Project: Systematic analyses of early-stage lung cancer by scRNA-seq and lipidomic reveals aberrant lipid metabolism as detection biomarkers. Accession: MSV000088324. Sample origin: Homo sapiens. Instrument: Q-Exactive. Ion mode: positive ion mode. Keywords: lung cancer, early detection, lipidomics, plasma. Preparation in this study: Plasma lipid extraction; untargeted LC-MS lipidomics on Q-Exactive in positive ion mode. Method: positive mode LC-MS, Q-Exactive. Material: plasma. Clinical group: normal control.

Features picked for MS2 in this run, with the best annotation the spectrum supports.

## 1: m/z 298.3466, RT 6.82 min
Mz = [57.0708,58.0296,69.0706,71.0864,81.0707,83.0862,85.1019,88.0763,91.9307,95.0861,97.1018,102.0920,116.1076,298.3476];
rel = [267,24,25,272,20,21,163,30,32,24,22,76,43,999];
assignment = ["C4H9+","","C5H9+","C5H11+","","C6H11+","C6H13+","","","","C7H13+","","","C20H44N+ precursor"]
Annotation: The ion is C20H44N+.

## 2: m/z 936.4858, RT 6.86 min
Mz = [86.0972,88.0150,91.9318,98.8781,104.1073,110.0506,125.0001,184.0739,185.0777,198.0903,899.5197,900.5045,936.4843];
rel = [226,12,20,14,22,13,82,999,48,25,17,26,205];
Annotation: No annotation.

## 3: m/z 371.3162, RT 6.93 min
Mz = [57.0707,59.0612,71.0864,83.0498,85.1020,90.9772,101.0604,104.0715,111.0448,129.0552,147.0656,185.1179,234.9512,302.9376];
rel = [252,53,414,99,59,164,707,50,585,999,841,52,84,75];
assignment = ["C4H9+","","C5H11+","C5H7O+","","","C5H9O2+","","C6H7O2+","C6H9O3+","C6H11O4+","","",""]
Annotation: Level 3: C22H42O4 | [M+H]+ | Di(2-ethylhexyl) adipate or isomer | CCCCC(CC)COC(=O)CCCCC(=O)OCC(CC)CCCC

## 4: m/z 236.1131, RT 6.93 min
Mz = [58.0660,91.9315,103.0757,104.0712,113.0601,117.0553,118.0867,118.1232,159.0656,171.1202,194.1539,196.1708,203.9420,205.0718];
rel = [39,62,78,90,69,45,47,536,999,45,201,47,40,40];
assignment = ["","","C5H11O2+","","C6H9O2+","C5H9O3+","","","C7H11O4+ (C2H7NO2 lost)","","","","","C8H13O6+ (CH5N lost)"]
Annotation: The ion is C9H18NO6+.

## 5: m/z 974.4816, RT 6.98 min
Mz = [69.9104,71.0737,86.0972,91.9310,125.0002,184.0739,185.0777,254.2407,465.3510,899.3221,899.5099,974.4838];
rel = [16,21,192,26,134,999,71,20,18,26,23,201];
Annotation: Unassigned.

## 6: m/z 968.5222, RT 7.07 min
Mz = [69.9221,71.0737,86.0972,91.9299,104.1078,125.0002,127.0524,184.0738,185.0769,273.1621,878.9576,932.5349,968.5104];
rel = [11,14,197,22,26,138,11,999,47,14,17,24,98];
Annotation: Unknown.

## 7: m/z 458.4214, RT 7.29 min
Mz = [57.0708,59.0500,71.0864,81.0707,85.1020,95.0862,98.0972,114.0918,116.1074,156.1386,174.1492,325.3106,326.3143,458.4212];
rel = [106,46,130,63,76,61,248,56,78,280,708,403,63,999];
assignment = ["C4H9+","C3H7O+","C5H11+","C6H9+","C6H13+","C7H11+","C6H12N+","C6H12NO+","C6H14NO+","C9H18NO+","C9H20NO2+","C21H41O2+","","C27H56NO4+ precursor"]
Annotation: The ion is C27H56NO4+. Class: Fatty Acyls.
Ranked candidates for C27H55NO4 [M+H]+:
  CCCCCCCCCCCCCCCCCC(=O)OC(C)CN(CC(C)O)CC(C)O (in silico), p=0.12
  something else, p=0.88

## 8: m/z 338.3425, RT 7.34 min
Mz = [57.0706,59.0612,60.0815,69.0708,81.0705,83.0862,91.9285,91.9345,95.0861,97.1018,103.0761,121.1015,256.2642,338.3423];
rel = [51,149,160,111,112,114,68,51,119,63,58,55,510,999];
assignment = ["C4H9+","","C3H10N+","C5H9+","C6H9+","C6H11+","","","C7H11+","C7H13+","","C9H13+","C16H34NO+ (C6H10 lost)","C22H44NO+ precursor"]
Annotation: C22H44NO+; most likely C22H43NO as [M+H]+. No structure assigned.

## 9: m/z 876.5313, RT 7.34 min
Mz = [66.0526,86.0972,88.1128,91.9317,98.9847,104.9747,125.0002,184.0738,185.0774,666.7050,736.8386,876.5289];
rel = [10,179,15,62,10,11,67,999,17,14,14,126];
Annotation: Unknown.

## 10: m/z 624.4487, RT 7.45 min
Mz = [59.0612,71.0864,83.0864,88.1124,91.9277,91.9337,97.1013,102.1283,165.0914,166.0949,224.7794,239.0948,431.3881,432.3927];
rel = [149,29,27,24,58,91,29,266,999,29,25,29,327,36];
assignment = ["","","","","","","","","C10H13O2+","","","","C29H51O2+",""]
Annotation: The ion is C35H62NO8+.

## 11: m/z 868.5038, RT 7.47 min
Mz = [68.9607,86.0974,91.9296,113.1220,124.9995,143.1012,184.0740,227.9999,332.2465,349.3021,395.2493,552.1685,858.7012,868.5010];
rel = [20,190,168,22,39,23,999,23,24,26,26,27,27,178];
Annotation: Unknown.

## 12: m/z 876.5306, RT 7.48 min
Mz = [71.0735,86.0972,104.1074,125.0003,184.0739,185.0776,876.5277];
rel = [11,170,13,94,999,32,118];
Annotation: No confident match or formula.

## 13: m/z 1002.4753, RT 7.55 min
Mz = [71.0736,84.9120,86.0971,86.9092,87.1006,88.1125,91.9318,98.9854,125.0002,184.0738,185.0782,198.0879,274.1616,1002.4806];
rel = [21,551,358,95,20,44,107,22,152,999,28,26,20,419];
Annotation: Not annotated.

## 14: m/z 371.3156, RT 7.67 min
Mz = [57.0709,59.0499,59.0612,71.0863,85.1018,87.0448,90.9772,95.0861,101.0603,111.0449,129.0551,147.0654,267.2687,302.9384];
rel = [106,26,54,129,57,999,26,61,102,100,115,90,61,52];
assignment = ["C4H9+","","","C5H11+","C6H13+","C4H7O2+","","C7H11+","C5H9O2+","C6H7O2+","C6H9O3+","C6H11O4+","C18H35O+",""]
Annotation: C22H43O4+; most likely C22H42O4 as [M+H]+. No structure assigned.
Ranked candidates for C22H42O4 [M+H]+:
  Di(2-ethylhexyl) adipate, CCCCC(CC)COC(=O)CCCCC(=O)OCC(CC)CCCC, p=0.30
  Dioctyl adipate, CCCCCCCCOC(=O)CCCCC(=O)OCCCCCCCC, p=0.10
  6-hexadecoxy-6-oxohexanoic acid, CCCCCCCCCCCCCCCCOC(=O)CCCCC(=O)O, p=0.05
  something else, p=0.55

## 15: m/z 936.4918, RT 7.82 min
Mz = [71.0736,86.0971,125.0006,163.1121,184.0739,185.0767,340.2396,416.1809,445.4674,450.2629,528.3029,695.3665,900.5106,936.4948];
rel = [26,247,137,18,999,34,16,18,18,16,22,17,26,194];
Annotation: No confident match or formula.

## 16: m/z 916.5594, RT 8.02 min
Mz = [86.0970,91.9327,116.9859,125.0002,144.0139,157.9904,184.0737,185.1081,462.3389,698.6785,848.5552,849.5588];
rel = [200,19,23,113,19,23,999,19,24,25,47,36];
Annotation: Unassigned.

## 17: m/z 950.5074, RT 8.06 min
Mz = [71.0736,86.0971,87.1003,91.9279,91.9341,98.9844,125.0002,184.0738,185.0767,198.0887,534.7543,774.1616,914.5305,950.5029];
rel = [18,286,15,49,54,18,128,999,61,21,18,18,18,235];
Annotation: Not annotated.

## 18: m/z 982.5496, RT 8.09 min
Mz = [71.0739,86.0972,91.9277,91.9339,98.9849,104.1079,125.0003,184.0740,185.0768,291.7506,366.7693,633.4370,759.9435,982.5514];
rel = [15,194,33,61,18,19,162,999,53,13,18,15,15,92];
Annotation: Unknown.

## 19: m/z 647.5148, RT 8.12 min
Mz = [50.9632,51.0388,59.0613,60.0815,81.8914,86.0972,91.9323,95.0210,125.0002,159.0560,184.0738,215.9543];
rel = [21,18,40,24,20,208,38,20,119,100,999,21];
assignment = ["","","C2H7N2+","","","C5H12N+","","","C2H6O4P+","C9H7N2O+","C5H15NO4P+",""]
Annotation: SM 30:1;O2, C35H71N2O6P, [M+H]+; sphingomyelin by its class-specific fragments. Only the total of carbons and double bonds is known.

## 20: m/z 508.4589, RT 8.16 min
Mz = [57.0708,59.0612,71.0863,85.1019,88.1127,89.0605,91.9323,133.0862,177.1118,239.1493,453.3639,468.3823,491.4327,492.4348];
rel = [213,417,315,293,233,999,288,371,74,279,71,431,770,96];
assignment = ["C4H9+","","C5H11+","C6H13+","","","","","","C10H23O6+","","","C28H59O6+ (NH3 lost)",""]
Annotation: The ion is C28H62NO6+.

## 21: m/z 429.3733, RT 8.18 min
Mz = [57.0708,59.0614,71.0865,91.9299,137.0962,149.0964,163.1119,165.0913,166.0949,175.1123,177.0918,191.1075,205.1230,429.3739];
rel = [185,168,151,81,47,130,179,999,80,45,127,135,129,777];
assignment = ["C4H9+","","C5H11+","","C9H13O+","C10H13O+","C11H15O+","C10H13O2+","","C12H15O+","C11H13O2+","C12H15O2+","C13H17O2+","C29H49O2+ precursor"]
Annotation: The ion is C29H49O2+. Class: Prenol lipids.
Ranked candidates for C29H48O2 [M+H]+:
  Cc1c(C)c2c(c(C)c1O)CCC(C)(C=CCC(C)CCCC(C)CCCC(C)C)O2, p=0.26
  something else, p=0.74

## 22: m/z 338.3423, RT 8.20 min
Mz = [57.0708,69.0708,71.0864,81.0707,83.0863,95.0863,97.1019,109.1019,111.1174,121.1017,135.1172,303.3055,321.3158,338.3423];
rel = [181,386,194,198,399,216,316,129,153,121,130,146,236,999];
assignment = ["C4H9+","C5H9+","C5H11+","C6H9+","C6H11+","C7H11+","C7H13+","C8H13+","C8H15+","C9H13+","C10H15+","C22H39+ (H2O + NH3 lost)","C22H41O+ (NH3 lost)","C22H44NO+ precursor"]
Annotation: The ion is C22H44NO+. Class: Fatty Acyls. May be an in-source fragment.

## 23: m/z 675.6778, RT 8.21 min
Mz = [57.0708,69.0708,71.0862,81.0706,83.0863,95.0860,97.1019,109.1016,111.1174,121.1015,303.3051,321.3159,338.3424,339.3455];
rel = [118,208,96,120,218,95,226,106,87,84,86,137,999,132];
assignment = ["C4H9+","C5H9+","C5H11+","C6H9+","C6H11+","C7H11+","C7H13+","C8H13+","C8H15+","C9H13+","C22H39+","C22H41O+","C22H44NO+",""]
Annotation: The ion is C44H87N2O2+.

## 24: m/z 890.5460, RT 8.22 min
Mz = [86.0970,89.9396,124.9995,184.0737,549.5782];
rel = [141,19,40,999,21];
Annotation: Unknown.

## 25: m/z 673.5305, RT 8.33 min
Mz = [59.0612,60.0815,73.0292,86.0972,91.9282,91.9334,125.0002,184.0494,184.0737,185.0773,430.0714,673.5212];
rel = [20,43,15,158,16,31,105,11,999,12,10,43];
assignment = ["","C3H10N+","","C5H12N+","","","C2H6O4P+","","C5H15NO4P+","","",""]
Annotation: SM 32:2;O2, C37H73N2O6P, [M+H]+; sphingomyelin by its class-specific fragments. Sum composition; the individual chains are not resolved.

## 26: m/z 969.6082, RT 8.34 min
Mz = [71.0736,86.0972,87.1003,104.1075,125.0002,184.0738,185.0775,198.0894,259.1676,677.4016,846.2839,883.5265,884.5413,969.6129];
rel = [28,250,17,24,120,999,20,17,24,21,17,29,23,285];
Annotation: No confident match or formula.

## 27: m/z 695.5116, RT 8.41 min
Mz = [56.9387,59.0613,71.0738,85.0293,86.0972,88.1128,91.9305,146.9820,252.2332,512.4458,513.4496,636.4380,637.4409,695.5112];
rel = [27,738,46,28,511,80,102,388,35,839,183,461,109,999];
assignment = ["","C2H7N2+","","","C5H12N+","C5H14N+","","","","","","C34H64NNaO6P+ (C3H9N lost)","","C37H73N2NaO6P+ precursor"]
Annotation: C37H73N2NaO6P+; most likely C37H73N2O6P as [M+Na]+. No structure assigned.

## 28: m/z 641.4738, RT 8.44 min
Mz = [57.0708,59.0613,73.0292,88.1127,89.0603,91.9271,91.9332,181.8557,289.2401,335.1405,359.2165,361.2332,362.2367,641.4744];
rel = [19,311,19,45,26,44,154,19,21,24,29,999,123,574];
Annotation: No confident match or formula.

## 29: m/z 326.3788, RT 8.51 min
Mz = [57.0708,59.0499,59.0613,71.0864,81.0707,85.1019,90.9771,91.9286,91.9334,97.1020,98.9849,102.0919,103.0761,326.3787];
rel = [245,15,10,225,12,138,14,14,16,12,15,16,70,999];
assignment = ["C4H9+","","","C5H11+","","C6H13+","","","","C7H13+","","","","C22H48N+ precursor"]
Annotation: The ion is C22H48N+. Class: Organonitrogen compounds.

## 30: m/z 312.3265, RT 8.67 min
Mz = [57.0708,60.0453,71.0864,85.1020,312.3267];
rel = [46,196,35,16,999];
assignment = ["C4H9+","C2H6NO+","C5H11+","C6H13+","C20H42NO+ precursor"]
Annotation: C20H42NO+; most likely C20H41NO as [M+H]+. No structure assigned.
Ranked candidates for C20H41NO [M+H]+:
  N-octadecylacetamide, CCCCCCCCCCCCCCCCCCNC(C)=O, p=0.56
  something else, p=0.44

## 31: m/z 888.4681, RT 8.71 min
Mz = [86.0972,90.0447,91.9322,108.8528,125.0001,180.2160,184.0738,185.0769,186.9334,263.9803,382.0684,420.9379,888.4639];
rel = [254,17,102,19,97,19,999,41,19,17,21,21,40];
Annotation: Not annotated.

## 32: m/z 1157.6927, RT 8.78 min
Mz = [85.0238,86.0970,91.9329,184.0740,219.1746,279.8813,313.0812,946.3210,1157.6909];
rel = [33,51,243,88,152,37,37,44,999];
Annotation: No confident match or formula.

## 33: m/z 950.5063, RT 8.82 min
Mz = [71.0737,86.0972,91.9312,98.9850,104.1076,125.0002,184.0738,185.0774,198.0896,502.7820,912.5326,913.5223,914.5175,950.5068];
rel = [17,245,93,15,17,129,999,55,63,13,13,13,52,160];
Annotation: No confident match or formula.
